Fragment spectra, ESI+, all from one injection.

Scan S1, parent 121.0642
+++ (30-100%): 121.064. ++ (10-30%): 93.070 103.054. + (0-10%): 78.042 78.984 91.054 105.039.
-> The ion is C8H9O+. Retention time: 0.6 min.
Peaks: 121.064 C8H9O+ (precursor); 103.054 C8H7+ loss of H2O; 93.070 C7H9+ loss of CO; 91.054 C7H7+ loss of CH2O

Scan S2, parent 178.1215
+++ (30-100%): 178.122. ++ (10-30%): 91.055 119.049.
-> The ion is C11H16NO+. Retention time: 1.9 min.
Peaks: 178.122 C11H16NO+ (precursor); 119.049 C8H7O+ loss of C3H9N
Structure candidates for C11H16NO [M]+, most likely first: 0.18 trimethyl(phenacyl)azanium, C[N+](C)(C)CC(=O)c1ccccc1; 0.05 (2-formylphenyl)methyl-trimethylazanium, C[N+](C)(C)Cc1ccccc1C=O; 0.05 [(E)-2-(4-hydroxyphenyl)ethenyl]-trimethylazanium, C[N+](C)(C)C=Cc1ccc(O)cc1; 0.72 something else

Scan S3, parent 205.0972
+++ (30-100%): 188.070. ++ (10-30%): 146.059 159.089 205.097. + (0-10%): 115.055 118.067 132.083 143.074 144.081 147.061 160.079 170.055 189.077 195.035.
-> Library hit: Tryptophan; C11H12N2O2; [M+H]+; NC(Cc1c[nH]c2ccccc12)C(=O)O. The isomer O=C(O)CNCc1c[nH]c2ccccc12 fits about as well. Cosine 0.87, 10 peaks. Retention time: 2.1 min.
Peaks: 205.097 C11H13N2O2+ (precursor); 188.070 C11H10NO2+ loss of NH3; 144.081 C10H10N+ loss of CH3NO2; 115.055 C9H7+ loss of C2H6N2O2

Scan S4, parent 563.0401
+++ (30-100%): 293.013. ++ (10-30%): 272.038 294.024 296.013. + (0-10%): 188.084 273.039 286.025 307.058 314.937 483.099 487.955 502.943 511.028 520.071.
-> No annotation. Retention time: 2.7 min.

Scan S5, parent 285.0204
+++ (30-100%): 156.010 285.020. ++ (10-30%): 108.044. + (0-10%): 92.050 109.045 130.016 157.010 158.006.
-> The ion is C10H10ClN4O2S+. Class: Benzene and substituted derivatives. Retention time: 3.0 min.
Peaks: 285.020 C10H10ClN4O2S+ (precursor); 156.010 C6H6NO2S+ loss of C4H4ClN3; 130.016 C4H5ClN3+ loss of C6H5NO2S; 108.044 C6H6NO+ loss of C4H4ClN3OS; 92.050 C6H6N+ loss of C4H4ClN3O2S

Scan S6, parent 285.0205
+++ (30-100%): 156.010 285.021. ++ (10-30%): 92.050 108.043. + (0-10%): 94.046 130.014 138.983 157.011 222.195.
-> C10H9ClN4O2S, seen as [M+H]+; assigned to Sulfachloropyridazine, Nc1ccc(S(=O)(=O)Nc2ccc(Cl)nn2)cc1. Class: Benzene and substituted derivatives. Retention time: 3.0 min.
Peaks: 285.021 C10H10ClN4O2S+ (precursor); 156.010 C6H6NO2S+ from *S(=O)(=O)c1ccc(N)cc1; 92.050 C6H6N+ from *c1ccc(N)cc1
Structure candidates for C10H9ClN4O2S [M+H]+, most likely first: 0.90 Sulfachloropyridazine, Nc1ccc(S(=O)(=O)Nc2ccc(Cl)nn2)cc1; 0.04 Sulfaclozine, Nc1ccc(S(=O)(=O)Nc2cncc(Cl)n2)cc1; 0.06 something else

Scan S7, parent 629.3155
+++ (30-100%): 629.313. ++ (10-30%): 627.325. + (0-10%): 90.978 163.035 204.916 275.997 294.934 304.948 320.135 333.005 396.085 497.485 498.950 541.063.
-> Unknown. Retention time: 3.1 min.

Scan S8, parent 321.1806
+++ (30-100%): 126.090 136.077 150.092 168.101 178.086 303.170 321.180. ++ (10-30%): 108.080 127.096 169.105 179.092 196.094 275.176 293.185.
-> Likely formula C17H24N2O4 ([M+H]+, ion C17H25N2O4+). Retention time: 3.6 min.
Peaks: 321.180 C17H25N2O4+ (precursor); 303.170 C17H23N2O3+ loss of H2O; 293.185 C16H25N2O3+ loss of CO; 275.176 C16H23N2O2+ loss of CH2O2; 178.086 C10H12NO2+ loss of C7H13NO2; 168.101 C9H14NO2+ loss of C8H11NO2; 150.092 C9H12NO+ loss of C8H13NO3; 126.090 C7H12NO+ loss of C10H13NO3; 108.080 C7H10N+

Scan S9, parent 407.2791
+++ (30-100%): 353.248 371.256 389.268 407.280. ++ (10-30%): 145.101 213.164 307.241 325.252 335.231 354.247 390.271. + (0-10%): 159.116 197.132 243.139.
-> Tentative: 3-alpha-7-beta-12-keto (C24H38O5, [M+H]+), C12CC(=O)C3(C)C(C(C)CCC(=O)O)CCC3C1C(O)CC1CC(O)CCC12C, or a close isomer. Could also be 7-Ketodeoxycholic acid (CC(CCC(=O)O)C1CCC2C3C(=O)CC4CC(O)CCC4(C)C3CC(O)C12C). Retention time: 4.0 min.
Peaks: 407.280 C24H39O5+ (precursor); 389.268 C24H37O4+ loss of H2O; 371.256 C24H35O3+ loss of 2 H2O; 353.248 C24H33O2+ loss of 3 H2O; 325.252 C23H33O+ loss of CH6O4; 307.241 C23H31+ loss of CH8O5; 213.164 C16H21+ loss of C8H18O5; 197.132 C15H17+; 159.116 C12H15+; 145.101 C11H13+

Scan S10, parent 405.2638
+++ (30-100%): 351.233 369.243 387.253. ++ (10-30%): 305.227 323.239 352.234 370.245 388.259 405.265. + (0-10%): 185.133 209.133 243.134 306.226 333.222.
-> Neutral formula C24H36O5 ([M+H]+); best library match 3a-7,12-diketo-cholanic-acid, SMILES C1(C(C)CCC(=O)O)CCC2C3C(=O)CC4CC(O)CCC4(C)C3CC(=O)C12C. Retention time: 4.2 min.
Peaks: 405.265 C24H37O5+ (precursor); 387.253 C24H35O4+ loss of H2O; 369.243 C24H33O3+ loss of 2 H2O; 351.233 C24H31O2+ loss of 3 H2O; 333.222 C24H29O+ loss of H8O4; 305.227 C23H29+ loss of CH8O5; 185.133 C14H17+

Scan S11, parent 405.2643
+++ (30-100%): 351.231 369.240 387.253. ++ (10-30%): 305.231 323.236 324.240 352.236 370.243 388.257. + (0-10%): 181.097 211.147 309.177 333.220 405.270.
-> Formula C24H36O5, ion [M+H]+. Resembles 3a-7,12-diketo-cholanic-acid (CC(CCC(=O)O)C1CCC2C3C(=O)CC4CC(O)CCC4(C)C3CC(=O)C12C) but not peak for peak; possibly an isomer. Class: Steroids and steroid derivatives. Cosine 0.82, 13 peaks. Retention time: 4.3 min.
Peaks: 387.253 C24H35O4+ loss of H2O; 369.240 C24H33O3+ loss of 2 H2O; 351.231 C24H31O2+ loss of 3 H2O; 333.220 C24H29O+ loss of H8O4; 323.236 C23H31O+ loss of CH6O4; 305.231 C16H33O5+ loss of C8H4; 211.147 C16H19+ loss of C8H18O5

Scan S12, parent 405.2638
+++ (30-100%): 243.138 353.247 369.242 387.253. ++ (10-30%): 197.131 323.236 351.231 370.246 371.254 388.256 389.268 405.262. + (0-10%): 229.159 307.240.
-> The ion is C24H37O5+. Class: Steroids and steroid derivatives. Retention time: 4.5 min.
Peaks: 405.262 C24H37O5+ (precursor); 387.253 C24H35O4+ loss of H2O; 369.242 C24H33O3+ loss of 2 H2O; 351.231 C24H31O2+ loss of 3 H2O; 323.236 C23H31O+ loss of CH6O4; 307.240 C23H31+ loss of CH6O5; 243.138 C16H19O2+ loss of C8H18O3; 229.159 C16H21O+ loss of C8H16O4; 197.131 C15H17+

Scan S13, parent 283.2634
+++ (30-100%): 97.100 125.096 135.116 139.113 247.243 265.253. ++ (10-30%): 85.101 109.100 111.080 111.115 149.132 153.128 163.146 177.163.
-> The ion is C18H35O2+. Retention time: 6.5 min.
Peaks: 265.253 C18H33O+ loss of H2O; 247.243 C18H31+ loss of 2 H2O; 149.132 C11H17+ loss of C7H18O2; 135.116 C10H15+ loss of C8H20O2; 125.096 C8H13O+ loss of C10H22O; 111.080 C7H11O+ loss of C11H24O; 109.100 C8H13+ loss of C10H22O2; 97.100 C7H13+ loss of C11H22O2; 85.101 C6H13+ loss of C12H22O2

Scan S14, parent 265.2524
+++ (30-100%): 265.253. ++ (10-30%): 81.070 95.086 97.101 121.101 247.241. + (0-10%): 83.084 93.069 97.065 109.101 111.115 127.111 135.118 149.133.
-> The ion is C18H33O+. Class: Fatty Acyls. Retention time: 6.5 min.
Peaks: 265.253 C18H33O+ (precursor); 247.241 C18H31+ loss of H2O; 127.111 C8H15O+ loss of C10H18; 121.101 C9H13+ loss of C9H20O; 109.101 C8H13+ loss of C10H20O; 97.101 C7H13+ loss of C11H20O; 97.065 C6H9O+ loss of C12H24; 95.086 C7H11+ loss of C11H22O; 93.069 C7H9+ loss of C11H24O; 81.070 C6H9+ loss of C12H24O

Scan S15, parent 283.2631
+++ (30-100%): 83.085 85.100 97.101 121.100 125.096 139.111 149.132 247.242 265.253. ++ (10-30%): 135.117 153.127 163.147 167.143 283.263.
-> The ion is C18H35O2+. Retention time: 6.5 min.
Peaks: 283.263 C18H35O2+ (precursor); 265.253 C18H33O+ loss of H2O; 247.242 C18H31+ loss of 2 H2O; 167.143 C11H19O+ loss of C7H16O; 153.127 C10H17O+ loss of C8H18O; 149.132 C11H17+ loss of C7H18O2; 139.111 C9H15O+ loss of C9H20O; 135.117 C10H15+ loss of C8H20O2; 125.096 C8H13O+ loss of C10H22O; 121.100 C9H13+ loss of C9H22O2; 97.101 C7H13+ loss of C11H22O2; 85.100 C6H13+ loss of C12H22O2; 83.085 C6H11+

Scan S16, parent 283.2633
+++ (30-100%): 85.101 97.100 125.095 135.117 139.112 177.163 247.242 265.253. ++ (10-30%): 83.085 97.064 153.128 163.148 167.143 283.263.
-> The ion is C18H35O2+. Retention time: 6.5 min.
Peaks: 283.263 C18H35O2+ (precursor); 265.253 C18H33O+ loss of H2O; 247.242 C18H31+ loss of 2 H2O; 167.143 C11H19O+ loss of C7H16O; 139.112 C9H15O+ loss of C9H20O; 135.117 C10H15+ loss of C8H20O2; 97.100 C7H13+ loss of C11H22O2; 97.064 C6H9O+ loss of C12H26O; 85.101 C6H13+ loss of C12H22O2; 83.085 C6H11+

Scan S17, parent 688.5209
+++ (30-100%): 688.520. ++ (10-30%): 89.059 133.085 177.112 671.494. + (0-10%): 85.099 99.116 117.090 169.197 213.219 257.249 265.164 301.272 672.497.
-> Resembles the [M+NH4]+ spectrum of Polidocanol (CCCCCCCCCCCCOCCOCCOCCOCCOCCOCCOCCOCCOCCO, m/z 600.4681); the precursor differs by +C4H8O2. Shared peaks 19, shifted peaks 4. So [M+NH4]+ of C34H70O12. The scaffold is a hypothesis. Retention time: 6.6 min.
Peaks: 688.520 C34H74NO12+ (precursor); 671.494 C34H71O12+ loss of NH3; 301.272 C18H37O3+; 265.164 C12H25O6+; 177.112 C8H17O4+; 133.085 C6H13O3+; 117.090 C6H13O2+; 99.116 C7H15+; 89.059 C4H9O2+

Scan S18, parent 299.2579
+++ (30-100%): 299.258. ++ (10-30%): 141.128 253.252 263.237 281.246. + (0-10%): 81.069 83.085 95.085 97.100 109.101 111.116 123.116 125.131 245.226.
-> The ion is C18H35O3+. Retention time: 6.7 min.
Peaks: 299.258 C18H35O3+ (precursor); 281.246 C18H33O2+ loss of H2O; 263.237 C18H31O+ loss of 2 H2O; 253.252 C17H33O+ loss of CH2O2; 245.226 C18H29+ loss of 3 H2O; 141.128 C9H17O+ loss of C9H18O2; 123.116 C9H15+ loss of C9H20O3; 111.116 C8H15+ loss of C10H20O3; 109.101 C8H13+ loss of C10H22O3; 95.085 C7H11+; 83.085 C6H11+; 81.069 C6H9+

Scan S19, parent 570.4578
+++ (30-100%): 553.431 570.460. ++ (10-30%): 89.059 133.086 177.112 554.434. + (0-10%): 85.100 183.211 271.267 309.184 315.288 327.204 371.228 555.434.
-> Likely formula C29H60O9 ([M+NH4]+, ion C29H64NO9+). Retention time: 6.9 min.
Peaks: 570.460 C29H64NO9+ (precursor); 553.431 C29H61O9+ loss of NH3; 371.228 C16H35O9+ loss of C13H29N; 183.211 C13H27+; 177.112 C8H17O4+; 133.086 C6H13O3+; 89.059 C4H9O2+; 85.100 C6H13+
Structure candidates for C29H60O9 [M+NH4]+, most likely first: 0.33 CCCCCCCCCCCCCOCCOCCOCCOCCOCCOCCOCCOCCO; 0.07 CC(C)CCCCCCCCCCOCCOCCOCCOCCOCCOCCOCCOCCO; 0.60 something else

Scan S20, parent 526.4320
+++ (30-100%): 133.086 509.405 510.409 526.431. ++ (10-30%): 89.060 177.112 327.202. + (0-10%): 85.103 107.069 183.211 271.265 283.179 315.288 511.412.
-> Likely formula C27H56O8 ([M+NH4]+, ion C27H60NO8+). Class: Organooxygen compounds. Retention time: 6.9 min.
Peaks: 526.431 C27H60NO8+ (precursor); 509.405 C27H57O8+ loss of NH3; 327.202 C14H31O8+ loss of C13H29N
Structure candidates for C27H56O8 [M+NH4]+, most likely first: 0.23 CCCCCCCCCCCCCOCCOCCOCCOCCOCCOCCOCCO; 0.16 CC(C)CCCCCCCCCCOCCOCCOCCOCCOCCOCCOCCO; 0.61 something else

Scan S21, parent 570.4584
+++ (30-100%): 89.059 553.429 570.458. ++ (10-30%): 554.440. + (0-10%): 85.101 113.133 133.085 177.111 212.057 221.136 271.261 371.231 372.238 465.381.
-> Likely formula C29H60O9 ([M+NH4]+, ion C29H64NO9+). Class: Organooxygen compounds. Retention time: 7.0 min.
Peaks: 570.458 C29H64NO9+ (precursor); 553.429 C29H61O9+ loss of NH3; 271.261 C17H35O2+; 133.085 C6H13O3+; 113.133 C8H17+; 89.059 C4H9O2+; 85.101 C6H13+
Structure candidates for C29H60O9 [M+NH4]+, most likely first: 0.33 CCCCCCCCCCCCCOCCOCCOCCOCCOCCOCCOCCOCCO; 0.07 CC(C)CCCCCCCCCCOCCOCCOCCOCCOCCOCCOCCOCCO; 0.60 something else

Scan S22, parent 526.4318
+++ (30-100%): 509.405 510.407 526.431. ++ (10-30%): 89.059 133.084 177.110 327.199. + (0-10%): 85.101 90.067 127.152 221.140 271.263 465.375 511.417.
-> Likely formula C27H56O8 ([M+NH4]+, ion C27H60NO8+). Class: Organooxygen compounds. Retention time: 7.0 min.
Peaks: 526.431 C27H60NO8+ (precursor); 509.405 C27H57O8+ loss of NH3; 327.199 C14H31O8+ loss of C13H29N; 271.263 C17H35O2+
Structure candidates for C27H56O8 [M+NH4]+, most likely first: 0.23 CCCCCCCCCCCCCOCCOCCOCCOCCOCCOCCOCCO; 0.16 CC(C)CCCCCCCCCCOCCOCCOCCOCCOCCOCCOCCO; 0.61 something else

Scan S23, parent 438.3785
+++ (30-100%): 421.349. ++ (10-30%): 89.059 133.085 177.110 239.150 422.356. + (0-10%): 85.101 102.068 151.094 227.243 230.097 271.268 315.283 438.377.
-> Likely formula C23H48O6 ([M+NH4]+, ion C23H52NO6+). Class: Organooxygen compounds. Retention time: 7.0 min.
Peaks: 438.377 C23H52NO6+ (precursor); 421.349 C23H49O6+ loss of NH3; 239.150 C10H23O6+ loss of C13H29N; 85.101 C6H13+
Structure candidates for C23H48O6 [M+NH4]+, most likely first: 0.37 2-[2-[2-[2-(2-tridecoxyethoxy)ethoxy]ethoxy]ethoxy]ethanol, CCCCCCCCCCCCCOCCOCCOCCOCCOCCO; 0.03 CCCCCCCCCCC(C)COCCOCCOCCOCCOCCO (in silico); 0.60 something else

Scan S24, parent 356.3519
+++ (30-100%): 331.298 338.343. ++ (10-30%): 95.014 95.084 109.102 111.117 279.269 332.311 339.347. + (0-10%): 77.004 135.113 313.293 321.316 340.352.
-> The ion is C22H46NO2+. Retention time: 7.1 min.
Peaks: 338.343 C22H44NO+ loss of H2O; 321.316 C22H41O+ loss of H2O + NH3; 279.269 C19H35O+ loss of C3H11NO; 111.117 C8H15+; 109.102 C8H13+

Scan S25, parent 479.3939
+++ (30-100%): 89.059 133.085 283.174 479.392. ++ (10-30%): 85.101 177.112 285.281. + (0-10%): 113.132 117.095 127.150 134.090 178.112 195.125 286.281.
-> Likely formula C26H54O7 ([M+H]+, ion C26H55O7+). Retention time: 7.3 min.
Peaks: 479.392 C26H55O7+ (precursor); 283.174 C12H27O7+ loss of C14H28; 113.132 C8H17+; 85.101 C6H13+
Structure candidates for C26H54O7 [M+H]+, most likely first: 0.47 3,6,9,12,15,18-Hexaoxadotriacontan-1-ol, CCCCCCCCCCCCCCOCCOCCOCCOCCOCCOCCO; 0.53 something else

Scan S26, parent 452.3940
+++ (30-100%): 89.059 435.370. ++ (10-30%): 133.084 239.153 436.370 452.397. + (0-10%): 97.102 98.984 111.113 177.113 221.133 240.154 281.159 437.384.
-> The ion is C24H54NO6+. Another ion of the same compound would help confirm this. Retention time: 7.3 min.
Peaks: 452.397 C24H54NO6+ (precursor); 435.370 C24H51O6+ loss of NH3; 97.102 C7H13+

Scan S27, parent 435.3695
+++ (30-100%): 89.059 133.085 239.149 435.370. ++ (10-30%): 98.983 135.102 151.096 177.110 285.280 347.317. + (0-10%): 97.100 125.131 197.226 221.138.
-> Likely formula C24H50O6 ([M+H]+, ion C24H51O6+). Class: Organooxygen compounds. Retention time: 7.3 min.
Peaks: 435.370 C24H51O6+ (precursor); 347.317 C20H43O4+ loss of C4H8O2; 239.149 C10H23O6+ loss of C14H28; 197.226 C14H29+; 151.096 C6H15O4+; 135.102 C6H15O3+
Structure candidates for C24H50O6 [M+H]+, most likely first: 0.47 CCCCCCCCCCCCCCOCCOCCOCCOCCOCCO; 0.53 something else

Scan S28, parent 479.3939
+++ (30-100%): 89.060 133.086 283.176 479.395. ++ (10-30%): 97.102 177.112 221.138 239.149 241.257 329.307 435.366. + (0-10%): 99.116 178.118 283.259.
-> Likely formula C26H54O7 ([M+H]+, ion C26H55O7+). Class: Organooxygen compounds. Retention time: 7.3 min.
Peaks: 479.395 C26H55O7+ (precursor); 435.366 C24H51O6+ loss of C2H4O; 283.176 C12H27O7+ loss of C14H28; 239.149 C10H23O6+; 97.102 C7H13+
Structure candidates for C26H54O7 [M+H]+, most likely first: 0.47 3,6,9,12,15,18-Hexaoxadotriacontan-1-ol, CCCCCCCCCCCCCCOCCOCCOCCOCCOCCOCCO; 0.53 something else

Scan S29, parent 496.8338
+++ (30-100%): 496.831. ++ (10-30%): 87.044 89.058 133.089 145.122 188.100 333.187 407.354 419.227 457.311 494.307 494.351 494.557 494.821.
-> No confident match or formula. Retention time: 7.5 min.

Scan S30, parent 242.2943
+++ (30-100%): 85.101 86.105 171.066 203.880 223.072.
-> Unassigned. Retention time: 8.1 min.

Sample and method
Organism: Homo sapiens
MS platform: maXis impact HD
Preparation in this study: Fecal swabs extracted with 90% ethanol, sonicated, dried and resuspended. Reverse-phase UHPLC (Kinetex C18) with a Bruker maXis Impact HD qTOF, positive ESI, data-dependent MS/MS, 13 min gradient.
Material: stool (fecal swab)
Extract: 90% ethanol-water
Method: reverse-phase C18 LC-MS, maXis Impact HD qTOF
Study: American Gut Phase 1 - Metabolomics
Accession: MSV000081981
